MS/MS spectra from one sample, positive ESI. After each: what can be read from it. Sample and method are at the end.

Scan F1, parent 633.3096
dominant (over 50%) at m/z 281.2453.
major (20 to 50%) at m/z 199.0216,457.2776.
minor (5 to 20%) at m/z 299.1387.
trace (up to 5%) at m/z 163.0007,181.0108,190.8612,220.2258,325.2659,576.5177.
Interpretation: C28H50NaO14+; most likely C28H50O14 as [M+Na]+. No structure assigned. This ion alone may not settle the call. tR 4.7 min.
Assigned peaks: 199.0216: C6H8NaO6+; 281.2453: C16H34NaO2+; 457.2776: C22H42NaO8+ (C6H8O6 lost)

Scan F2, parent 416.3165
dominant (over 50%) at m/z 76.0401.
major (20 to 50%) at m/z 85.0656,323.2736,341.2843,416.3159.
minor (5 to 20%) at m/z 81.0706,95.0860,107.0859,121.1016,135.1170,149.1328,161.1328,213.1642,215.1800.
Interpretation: The ion is C26H42NO3+. tR 4.9 min.
Assigned peaks: 76.0401: C2H6NO2+; 81.0706: C6H9+; 85.0656: C5H9O+; 95.0860: C7H11+; 107.0859: C8H11+; 121.1016: C9H13+; 135.1170: C10H15+; 149.1328: C11H17+; 161.1328: C12H17+; 213.1642: C16H21+; 215.1800: C16H23+; 323.2736: C24H35+ (C2H7NO3 lost); 341.2843: C24H37O+ (C2H5NO2 lost); 416.3159: C26H42NO3+ (precursor)

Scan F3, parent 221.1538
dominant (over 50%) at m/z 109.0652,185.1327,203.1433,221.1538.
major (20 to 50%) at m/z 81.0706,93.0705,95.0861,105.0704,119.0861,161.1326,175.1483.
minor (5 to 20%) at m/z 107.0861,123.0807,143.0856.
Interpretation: Level 3: related to the [M+H]+ ion of Valerenic acid, CC(=CC1CCC(C)C2CCC(C)=C12)C(=O)O, with -CH2 (-14.0157 Da). Likely C14H20O2, observed as [M+H]+. Probably one CH2 fewer (demethylated form or lower homolog); the site is not known. The scaffold is a hypothesis. tR 4.9 min.
Assigned peaks: 81.0706: C6H9+ (C8H12O2 lost); 93.0705: C7H9+ (C7H12O2 lost); 95.0861: C7H11+ (C7H10O2 lost); 105.0704: C8H9+ (C6H12O2 lost); 107.0861: C8H11+ (C6H10O2 lost); 109.0652: C7H9O+ (C7H12O lost); 119.0861: C9H11+ (C5H10O2 lost); 123.0807: C8H11O+ (C6H10O lost); 143.0856: C11H11+ (C3H10O2 lost); 161.1326: C12H17+ (C2H4O2 lost); 175.1483: C13H19+ (CH2O2 lost); 185.1327: C14H17+ (2 H2O lost); 203.1433: C14H19O+ (H2O lost); 221.1538: C14H21O2+ (precursor)

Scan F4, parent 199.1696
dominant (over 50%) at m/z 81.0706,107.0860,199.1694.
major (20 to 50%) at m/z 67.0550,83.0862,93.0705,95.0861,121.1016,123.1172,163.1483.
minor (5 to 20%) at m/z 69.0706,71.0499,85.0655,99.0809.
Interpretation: The ion is C12H23O2+. tR 4.9 min.
Assigned peaks: 67.0550: C5H7+ (C7H16O2 lost); 69.0706: C5H9+ (C7H14O2 lost); 71.0499: C4H7O+ (C8H16O lost); 81.0706: C6H9+ (C6H14O2 lost); 83.0862: C6H11+ (C6H12O2 lost); 85.0655: C5H9O+ (C7H14O lost); 93.0705: C7H9+ (C5H14O2 lost); 95.0861: C7H11+ (C5H12O2 lost); 99.0809: C6H11O+ (C6H12O lost); 107.0860: C8H11+ (C4H12O2 lost); 121.1016: C9H13+ (C3H10O2 lost); 123.1172: C9H15+ (C3H8O2 lost); 163.1483: C12H19+ (2 H2O lost); 199.1694: C12H23O2+ (precursor)

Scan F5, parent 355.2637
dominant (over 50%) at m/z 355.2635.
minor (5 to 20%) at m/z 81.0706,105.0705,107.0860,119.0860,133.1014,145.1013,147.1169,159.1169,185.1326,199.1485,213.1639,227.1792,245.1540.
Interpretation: The ion is C24H35O2+. Class: Steroids and steroid derivatives. tR 4.9 min.
Assigned peaks: 81.0706: C6H9+; 105.0705: C8H9+; 107.0860: C8H11+; 119.0860: C9H11+; 133.1014: C10H13+; 145.1013: C11H13+; 147.1169: C11H15+; 159.1169: C12H15+ (C12H20O2 lost); 185.1326: C14H17+ (C10H18O2 lost); 199.1485: C15H19+ (C9H16O2 lost); 213.1639: C16H21+ (C8H14O2 lost); 245.1540: C16H21O2+ (C8H14 lost); 355.2635: C24H35O2+ (precursor)

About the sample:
Organism or sample type: Homo sapiens
MS platform: Q Exactive
This injection: clinical group: Alzheimer's disease or chronic illness; material: blood plasma; method: C18 reverse phase, positive mode, Q Exactive; extract: methanol-water (4:1)
Project: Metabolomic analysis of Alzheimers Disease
Keywords: Alzheimer's, Plasma, CSF
